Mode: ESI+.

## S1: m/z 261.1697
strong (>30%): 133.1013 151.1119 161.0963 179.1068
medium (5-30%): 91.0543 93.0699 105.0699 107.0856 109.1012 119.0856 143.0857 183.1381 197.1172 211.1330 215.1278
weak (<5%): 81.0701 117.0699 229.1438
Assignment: Likely formula C13H24O5 ([M+H]+, ion C13H25O5+). Elutes at 8.1 min.
Peak assignments: 81.0701 C6H9+; 91.0543 C7H7+; 93.0699 C7H9+; 105.0699 C8H9+; 107.0856 C8H11+; 109.1012 C8H13+; 117.0699 C9H9+; 119.0856 C9H11+; 133.1013 C10H13+; 143.0857 C11H11+; 151.1119 C10H15O+; 161.0963 C11H13O+; 179.1068 C11H15O2+; 183.1381 C11H19O2+; 197.1172 C11H17O3+; 211.1330 C12H19O3+; 215.1278 C11H19O4+; 229.1438 C12H21O4+

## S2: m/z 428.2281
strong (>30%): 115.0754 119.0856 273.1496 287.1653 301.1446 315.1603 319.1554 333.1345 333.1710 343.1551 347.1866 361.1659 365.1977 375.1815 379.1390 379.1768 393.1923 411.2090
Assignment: Likely formula C21H30O8 ([M+NH4]+, ion C21H34NO8+). Elutes at 7.8 min.
Peak assignments: 115.0754 C6H11O2+; 119.0856 C9H11+; 287.1653 C18H23O3+; 301.1446 C18H21O4+; 315.1603 C19H23O4+; 333.1345 C18H21O6+; 333.1710 C19H25O5+; 343.1551 C20H23O5+; 347.1866 C20H27O5+; 361.1659 C20H25O6+; 375.1815 C21H27O6+; 379.1768 C20H27O7+; 393.1923 C21H29O7+

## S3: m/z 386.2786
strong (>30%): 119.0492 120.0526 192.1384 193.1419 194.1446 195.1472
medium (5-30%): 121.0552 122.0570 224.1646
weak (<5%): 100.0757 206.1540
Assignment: Not annotated. Elutes at 7.9 min.

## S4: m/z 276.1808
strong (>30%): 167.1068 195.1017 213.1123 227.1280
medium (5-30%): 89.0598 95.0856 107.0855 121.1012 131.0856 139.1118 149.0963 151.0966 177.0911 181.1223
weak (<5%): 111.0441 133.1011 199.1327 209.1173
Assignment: Composition C13H26NO5+; not identified further. Elutes at 8.3 min.
Peak assignments: 89.0598 C4H9O2+; 95.0856 C7H11+; 107.0855 C8H11+; 121.1012 C9H13+; 131.0856 C10H11+; 139.1118 C9H15O+; 149.0963 C10H13O+; 151.0966 C6H15O4+; 167.1068 C10H15O2+; 177.0911 C11H13O2+; 181.1223 C11H17O2+; 195.1017 C11H15O3+; 213.1123 C11H17O4+; 227.1280 C12H19O4+

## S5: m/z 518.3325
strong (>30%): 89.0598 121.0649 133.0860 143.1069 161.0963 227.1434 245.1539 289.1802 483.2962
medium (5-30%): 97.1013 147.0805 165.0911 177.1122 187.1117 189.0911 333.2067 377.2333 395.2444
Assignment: Likely formula C26H44O9 ([M+NH4]+, ion C26H48NO9+). Class: Benzene and substituted derivatives. Elutes at 8.3 min.
Peak assignments: 89.0598 C4H9O2+; 97.1013 C7H13+; 121.0649 C8H9O+; 133.0860 C6H13O3+; 143.1069 C8H15O2+; 147.0805 C10H11O+; 161.0963 C11H13O+; 165.0911 C10H13O2+; 177.1122 C8H17O4+; 187.1117 C13H15O+; 189.0911 C12H13O2+; 227.1434 C16H19O+; 245.1539 C16H21O2+; 483.2962 C26H43O8+

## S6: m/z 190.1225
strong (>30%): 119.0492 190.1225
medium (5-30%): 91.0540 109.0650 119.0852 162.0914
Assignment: Composition C12H16NO+; not identified further. Elutes at 7.9 min.
Peak assignments: 91.0540 C7H7+; 109.0650 C7H9O+; 119.0492 C8H7O+; 119.0852 C9H11+; 162.0914 C10H12NO+; 190.1225 C12H16NO+ precursor

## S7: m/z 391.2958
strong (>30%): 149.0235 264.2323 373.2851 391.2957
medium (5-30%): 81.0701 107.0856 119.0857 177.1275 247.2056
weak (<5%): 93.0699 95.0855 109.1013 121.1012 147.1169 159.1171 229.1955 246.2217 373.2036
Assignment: Composition C23H39N2O3+; not identified further. Elutes at 7.8 min.
Peak assignments: 81.0701 C6H9+; 93.0699 C7H9+; 95.0855 C7H11+; 107.0856 C8H11+; 109.1013 C8H13+; 119.0857 C9H11+; 121.1012 C9H13+; 147.1169 C11H15+; 149.0235 C8H5O3+; 159.1171 C12H15+; 177.1275 C12H17O+; 229.1955 C17H25+; 246.2217 C17H28N+; 247.2056 C17H27O+; 264.2323 C17H30NO+; 373.2851 C23H37N2O2+; 391.2957 C23H39N2O3+ precursor

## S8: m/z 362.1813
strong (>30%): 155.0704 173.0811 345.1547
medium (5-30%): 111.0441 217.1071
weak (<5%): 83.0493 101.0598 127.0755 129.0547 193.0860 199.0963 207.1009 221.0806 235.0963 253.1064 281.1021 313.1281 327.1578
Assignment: Likely formula C16H24O8 ([M+NH4]+, ion C16H28NO8+). Class: Carboxylic acids and derivatives. Elutes at 7.6 min.
Peak assignments: 83.0493 C5H7O+; 111.0441 C6H7O2+; 155.0704 C8H11O3+; 173.0811 C8H13O4+; 217.1071 C10H17O5+; 253.1064 C13H17O5+; 313.1281 C15H21O7+; 345.1547 C16H25O8+
Ranked candidates for C16H24O8 [M+NH4]+: 0.43 1,4,11,14-tetraoxacycloicosane-5,10,15,20-tetrone, O=C1CCCCC(=O)OCCOC(=O)CCCCC(=O)OCCO1; 0.03 1,6,11,16-tetraoxacycloicosane-2,5,12,15-tetrone, O=C1CCC(=O)OCCCCOC(=O)CCC(=O)OCCCCO1; 0.54 something else

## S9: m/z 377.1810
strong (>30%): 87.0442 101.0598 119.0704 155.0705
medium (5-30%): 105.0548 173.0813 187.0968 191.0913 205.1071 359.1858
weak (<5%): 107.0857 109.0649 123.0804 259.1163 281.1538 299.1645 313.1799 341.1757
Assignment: Likely formula C17H28O9 ([M+H]+, ion C17H29O9+). Class: Carboxylic acids and derivatives. Elutes at 7.6 min.
Peak assignments: 87.0442 C4H7O2+; 101.0598 C5H9O2+; 105.0548 C4H9O3+; 119.0704 C5H11O3+; 155.0705 C8H11O3+; 173.0813 C8H13O4+; 187.0968 C9H15O4+; 191.0913 C8H15O5+; 205.1071 C9H17O5+

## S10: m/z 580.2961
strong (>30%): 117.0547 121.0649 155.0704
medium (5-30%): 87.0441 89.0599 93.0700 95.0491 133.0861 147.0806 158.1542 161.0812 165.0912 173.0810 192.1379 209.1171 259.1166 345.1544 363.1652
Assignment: Composition C26H46NO13+; not identified further. Elutes at 8.2 min.
Peak assignments: 87.0441 C4H7O2+; 89.0599 C4H9O2+; 93.0700 C7H9+; 95.0491 C6H7O+; 117.0547 C5H9O3+; 121.0649 C8H9O+; 133.0861 C6H13O3+; 147.0806 C10H11O+; 155.0704 C8H11O3+; 158.1542 C9H20NO+; 161.0812 C7H13O4+; 165.0912 C10H13O2+; 173.0810 C8H13O4+; 192.1379 C12H18NO+; 209.1171 C12H17O3+; 345.1544 C16H25O8+; 363.1652 C16H27O9+

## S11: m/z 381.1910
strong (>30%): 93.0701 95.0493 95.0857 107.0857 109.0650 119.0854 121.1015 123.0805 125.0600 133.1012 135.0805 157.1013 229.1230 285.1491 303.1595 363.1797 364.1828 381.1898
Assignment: Composition C20H29O7+; not identified further. Elutes at 7.9 min.
Peak assignments: 93.0701 C7H9+; 95.0493 C6H7O+; 95.0857 C7H11+; 107.0857 C8H11+; 109.0650 C7H9O+; 119.0854 C9H11+; 121.1015 C9H13+; 123.0805 C8H11O+; 125.0600 C7H9O2+; 133.1012 C10H13+; 135.0805 C9H11O+; 157.1013 C12H13+; 229.1230 C15H17O2+; 285.1491 C18H21O3+; 303.1595 C18H23O4+; 363.1797 C20H27O6+; 381.1898 C20H29O7+ precursor

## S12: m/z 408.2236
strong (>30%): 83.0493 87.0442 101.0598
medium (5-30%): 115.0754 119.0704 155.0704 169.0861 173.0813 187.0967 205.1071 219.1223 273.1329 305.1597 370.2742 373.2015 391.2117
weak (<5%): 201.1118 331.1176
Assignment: Likely formula C18H30O9 ([M+NH4]+, ion C18H34NO9+). Class: Carboxylic acids and derivatives. Elutes at 8.4 min.
Peak assignments: 83.0493 C5H7O+; 87.0442 C4H7O2+; 101.0598 C5H9O2+; 115.0754 C6H11O2+; 119.0704 C5H11O3+; 155.0704 C8H11O3+; 169.0861 C9H13O3+; 173.0813 C8H13O4+; 187.0967 C9H15O4+; 201.1118 C10H17O4+; 205.1071 C9H17O5+; 219.1223 C10H19O5+; 273.1329 C13H21O6+; 305.1597 C14H25O7+

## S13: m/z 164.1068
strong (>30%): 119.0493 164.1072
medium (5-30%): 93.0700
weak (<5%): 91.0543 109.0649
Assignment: Composition C10H14NO+; not identified further. Class: Benzene and substituted derivatives. Elutes at 7.9 min.
Peak assignments: 93.0700 C7H9+; 109.0649 C7H9O+; 119.0493 C8H7O+; 164.1072 C10H14NO+ precursor

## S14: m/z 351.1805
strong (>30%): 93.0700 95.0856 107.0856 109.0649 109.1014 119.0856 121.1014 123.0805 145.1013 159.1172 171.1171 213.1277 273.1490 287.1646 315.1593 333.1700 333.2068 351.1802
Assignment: Composition C19H27O6+; not identified further. Elutes at 7.6 min.
Peak assignments: 93.0700 C7H9+; 95.0856 C7H11+; 107.0856 C8H11+; 109.0649 C7H9O+; 109.1014 C8H13+; 119.0856 C9H11+; 121.1014 C9H13+; 123.0805 C8H11O+; 145.1013 C11H13+; 159.1172 C12H15+; 171.1171 C13H15+; 213.1277 C15H17O+; 273.1490 C17H21O3+; 287.1646 C18H23O3+; 315.1593 C19H23O4+; 333.1700 C19H25O5+; 351.1802 C19H27O6+ precursor

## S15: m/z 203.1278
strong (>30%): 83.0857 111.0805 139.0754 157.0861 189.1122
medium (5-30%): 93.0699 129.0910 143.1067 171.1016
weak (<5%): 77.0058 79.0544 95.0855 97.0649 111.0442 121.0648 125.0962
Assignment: Likely formula C10H18O4 ([M+H]+, ion C10H19O4+). Class: Fatty Acyls. Elutes at 8.3 min.
Peak assignments: 83.0857 C6H11+; 93.0699 C7H9+; 95.0855 C7H11+; 111.0805 C7H11O+; 121.0648 C8H9O+; 125.0962 C8H13O+; 129.0910 C7H13O2+; 139.0754 C8H11O2+; 143.1067 C8H15O2+; 157.0861 C8H13O3+; 171.1016 C9H15O3+; 189.1122 C9H17O4+
Ranked candidates for C10H18O4 [M+H]+: 0.18 8-ethoxy-8-oxooctanoic acid, CCOC(=O)CCCCCCC(=O)O; 0.13 Dimethyl suberate, COC(=O)CCCCCCC(=O)OC; 0.09 Sebacic acid, O=C(O)CCCCCCCCC(=O)O; 0.08 COC(=O)CCCCCCCC(=O)O; 0.52 something else

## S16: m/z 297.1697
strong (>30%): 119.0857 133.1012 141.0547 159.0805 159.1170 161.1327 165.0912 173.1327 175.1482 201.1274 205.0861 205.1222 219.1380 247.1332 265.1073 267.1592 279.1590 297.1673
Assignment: No confident match or formula. Elutes at 7.7 min.

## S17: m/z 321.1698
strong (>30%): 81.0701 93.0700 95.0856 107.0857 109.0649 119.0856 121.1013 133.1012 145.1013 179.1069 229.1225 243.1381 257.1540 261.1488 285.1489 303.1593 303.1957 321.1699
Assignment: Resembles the [M+H-H2O]+ spectrum of artemisinin (CC1CCC2C(C)C(=O)OC3OC4(C)CCC1C32OO4, m/z 265.1434); the precursor differs by +C3H4O. 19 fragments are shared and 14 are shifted. Ion formula C18H25O5+. The link is tentative. Elutes at 7.7 min.
Peak assignments: 81.0701 C6H9+; 93.0700 C7H9+; 95.0856 C7H11+; 107.0857 C8H11+; 109.0649 C7H9O+; 119.0856 C9H11+; 121.1013 C9H13+; 133.1012 C10H13+; 145.1013 C11H13+; 179.1069 C11H15O2+; 229.1225 C15H17O2+; 243.1381 C16H19O2+; 257.1540 C17H21O2+; 261.1488 C16H21O3+; 285.1489 C18H21O3+; 303.1593 C18H23O4+; 321.1699 C18H25O5+ precursor

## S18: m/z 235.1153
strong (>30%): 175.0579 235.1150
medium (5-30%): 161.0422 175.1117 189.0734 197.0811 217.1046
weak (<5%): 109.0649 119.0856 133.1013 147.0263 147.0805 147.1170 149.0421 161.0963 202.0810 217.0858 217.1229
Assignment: Composition C14H19OS+; not identified further. Elutes at 8.3 min.
Peak assignments: 109.0649 C7H9O+; 119.0856 C9H11+; 133.1013 C10H13+; 147.0263 C9H7S+; 147.0805 C10H11O+; 147.1170 C11H15+; 149.0421 C9H9S+; 161.0422 C10H9S+; 161.0963 C11H13O+; 175.0579 C11H11S+; 175.1117 C12H15O+; 189.0734 C12H13S+; 217.1046 C14H17S+; 235.1150 C14H19OS+ precursor

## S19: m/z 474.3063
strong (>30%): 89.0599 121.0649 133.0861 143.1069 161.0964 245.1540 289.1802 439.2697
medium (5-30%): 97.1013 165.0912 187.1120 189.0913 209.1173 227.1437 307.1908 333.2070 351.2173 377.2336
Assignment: Likely formula C24H40O8 ([M+NH4]+, ion C24H44NO8+). Elutes at 8.3 min.
Peak assignments: 89.0599 C4H9O2+; 97.1013 C7H13+; 121.0649 C8H9O+; 133.0861 C6H13O3+; 143.1069 C8H15O2+; 161.0964 C11H13O+; 165.0912 C10H13O2+; 187.1120 C13H15O+; 189.0913 C12H13O2+; 209.1173 C12H17O3+; 227.1437 C16H19O+; 245.1540 C16H21O2+; 377.2336 C22H33O5+; 439.2697 C24H39O7+

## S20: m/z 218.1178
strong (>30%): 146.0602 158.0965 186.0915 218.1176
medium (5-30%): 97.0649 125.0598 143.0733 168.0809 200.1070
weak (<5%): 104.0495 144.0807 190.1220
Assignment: Likely formula C13H15NO2 ([M+H]+, ion C13H16NO2+). Elutes at 7.8 min.
Peak assignments: 97.0649 C6H9O+; 125.0598 C7H9O2+; 146.0602 C9H8NO+; 158.0965 C11H12N+; 168.0809 C12H10N+; 186.0915 C12H12NO+; 200.1070 C13H14NO+; 218.1176 C13H16NO2+ precursor

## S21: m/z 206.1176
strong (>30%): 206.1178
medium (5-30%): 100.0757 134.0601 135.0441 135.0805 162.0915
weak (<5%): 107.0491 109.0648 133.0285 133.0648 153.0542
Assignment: Composition C12H16NO2+; not identified further. Possibly formed in the source. Elutes at 8.2 min.
Peak assignments: 100.0757 C5H10NO+; 109.0648 C7H9O+; 133.0285 C8H5O2+; 133.0648 C9H9O+; 134.0601 C8H8NO+; 135.0441 C8H7O2+; 135.0805 C9H11O+; 162.0915 C10H12NO+; 206.1178 C12H16NO2+ precursor

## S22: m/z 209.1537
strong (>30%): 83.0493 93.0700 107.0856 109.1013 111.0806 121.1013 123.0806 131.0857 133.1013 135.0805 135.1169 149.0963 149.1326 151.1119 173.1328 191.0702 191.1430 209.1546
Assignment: Composition C13H21O2+; not identified further. Elutes at 8.3 min.
Peak assignments: 83.0493 C5H7O+; 93.0700 C7H9+; 107.0856 C8H11+; 109.1013 C8H13+; 111.0806 C7H11O+; 121.1013 C9H13+; 123.0806 C8H11O+; 131.0857 C10H11+; 133.1013 C10H13+; 135.0805 C9H11O+; 135.1169 C10H15+; 149.0963 C10H13O+; 149.1326 C11H17+; 151.1119 C10H15O+; 173.1328 C13H17+; 191.1430 C13H19O+; 209.1546 C13H21O2+ precursor

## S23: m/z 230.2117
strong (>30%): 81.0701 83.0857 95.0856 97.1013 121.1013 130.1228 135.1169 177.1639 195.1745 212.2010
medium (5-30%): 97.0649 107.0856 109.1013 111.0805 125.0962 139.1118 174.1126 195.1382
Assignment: Likely formula C13H27NO2 ([M+H]+, ion C13H28NO2+). Class: Fatty Acyls. Elutes at 7.6 min.
Peak assignments: 81.0701 C6H9+; 83.0857 C6H11+; 95.0856 C7H11+; 97.0649 C6H9O+; 97.1013 C7H13+; 107.0856 C8H11+; 109.1013 C8H13+; 111.0805 C7H11O+; 121.1013 C9H13+; 125.0962 C8H13O+; 130.1228 C7H16NO+; 135.1169 C10H15+; 177.1639 C13H21+; 195.1745 C13H23O+; 212.2010 C13H26NO+
Ranked candidates for C13H27NO2 [M+H]+: 0.07 NC(=O)CCCCCCCCCCCCO (in silico); 0.05 13-amino-tridecanoic acid, NCCCCCCCCCCCCC(=O)O; 0.05 12-aminotridecanoic acid, CC(N)CCCCCCCCCCC(=O)O; 0.83 something else

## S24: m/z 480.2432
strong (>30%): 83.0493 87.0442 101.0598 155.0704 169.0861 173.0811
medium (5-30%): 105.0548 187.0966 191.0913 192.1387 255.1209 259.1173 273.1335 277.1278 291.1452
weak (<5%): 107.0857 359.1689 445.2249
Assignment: Likely formula C21H34O11 ([M+NH4]+, ion C21H38NO11+). Class: Carboxylic acids and derivatives. Elutes at 8.0 min.
Peak assignments: 83.0493 C5H7O+; 87.0442 C4H7O2+; 101.0598 C5H9O2+; 105.0548 C4H9O3+; 155.0704 C8H11O3+; 169.0861 C9H13O3+; 173.0811 C8H13O4+; 187.0966 C9H15O4+; 191.0913 C8H15O5+; 192.1387 C12H18NO+; 259.1173 C12H19O6+; 273.1335 C13H21O6+; 277.1278 C12H21O7+

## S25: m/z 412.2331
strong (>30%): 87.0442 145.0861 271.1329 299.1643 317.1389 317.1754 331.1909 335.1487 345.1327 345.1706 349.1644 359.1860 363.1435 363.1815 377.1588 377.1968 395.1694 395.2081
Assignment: Likely formula C21H30O7 ([M+NH4]+, ion C21H34NO7+). Elutes at 7.8 min.
Peak assignments: 87.0442 C4H7O2+; 145.0861 C7H13O3+; 299.1643 C19H23O3+; 317.1389 C18H21O5+; 317.1754 C19H25O4+; 331.1909 C20H27O4+; 335.1487 C18H23O6+; 345.1706 C20H25O5+; 349.1644 C19H25O6+; 359.1860 C21H27O5+; 363.1815 C20H27O6+; 377.1968 C21H29O6+; 395.2081 C21H31O7+

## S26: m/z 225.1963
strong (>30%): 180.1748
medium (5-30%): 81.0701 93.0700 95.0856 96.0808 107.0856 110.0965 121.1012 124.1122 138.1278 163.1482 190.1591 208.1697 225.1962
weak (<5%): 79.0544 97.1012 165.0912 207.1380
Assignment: Composition C13H25N2O+; not identified further. Elutes at 8.3 min.
Peak assignments: 79.0544 C6H7+; 81.0701 C6H9+; 93.0700 C7H9+; 95.0856 C7H11+; 96.0808 C6H10N+; 107.0856 C8H11+; 110.0965 C7H12N+; 121.1012 C9H13+; 124.1122 C8H14N+; 138.1278 C9H16N+; 163.1482 C12H19+; 180.1748 C12H22N+; 190.1591 C13H20N+; 208.1697 C13H22NO+; 225.1962 C13H25N2O+ precursor

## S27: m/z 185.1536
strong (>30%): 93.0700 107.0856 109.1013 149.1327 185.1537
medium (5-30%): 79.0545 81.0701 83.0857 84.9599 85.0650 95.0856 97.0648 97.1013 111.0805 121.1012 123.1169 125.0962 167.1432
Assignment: Likely formula C11H20O2 ([M+H]+, ion C11H21O2+). Elutes at 7.7 min.
Peak assignments: 79.0545 C6H7+; 81.0701 C6H9+; 83.0857 C6H11+; 85.0650 C5H9O+; 93.0700 C7H9+; 95.0856 C7H11+; 97.0648 C6H9O+; 97.1013 C7H13+; 107.0856 C8H11+; 109.1013 C8H13+; 111.0805 C7H11O+; 121.1012 C9H13+; 123.1169 C9H15+; 125.0962 C8H13O+; 149.1327 C11H17+; 167.1432 C11H19O+; 185.1537 C11H21O2+ precursor

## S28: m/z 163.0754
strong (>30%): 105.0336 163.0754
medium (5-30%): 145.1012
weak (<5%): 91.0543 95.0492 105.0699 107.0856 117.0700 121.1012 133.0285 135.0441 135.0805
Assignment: Composition C10H11O2+; not identified further. Elutes at 7.7 min.
Peak assignments: 95.0492 C6H7O+; 105.0336 C7H5O+; 107.0856 C8H11+; 163.0754 C10H11O2+ precursor

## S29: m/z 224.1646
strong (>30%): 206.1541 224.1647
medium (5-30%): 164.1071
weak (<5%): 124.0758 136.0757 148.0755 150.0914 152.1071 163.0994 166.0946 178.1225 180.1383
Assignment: Likely formula C13H21NO2 ([M+H]+, ion C13H22NO2+). Elutes at 8.1 min.
Peak assignments: 150.0914 C9H12NO+; 152.1071 C9H14NO+; 164.1071 C10H14NO+; 178.1225 C11H16NO+; 206.1541 C13H20NO+; 224.1647 C13H22NO2+ precursor

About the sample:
Source given for the study: environmental samples
MS platform: Q Exactive
Study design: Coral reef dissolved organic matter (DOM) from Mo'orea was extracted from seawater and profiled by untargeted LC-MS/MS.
Setting: coral reef, Mo'orea
Method: Q Exactive LC-MS/MS, PPL extract
Material: seawater DOM (PPL extract)
Dataset: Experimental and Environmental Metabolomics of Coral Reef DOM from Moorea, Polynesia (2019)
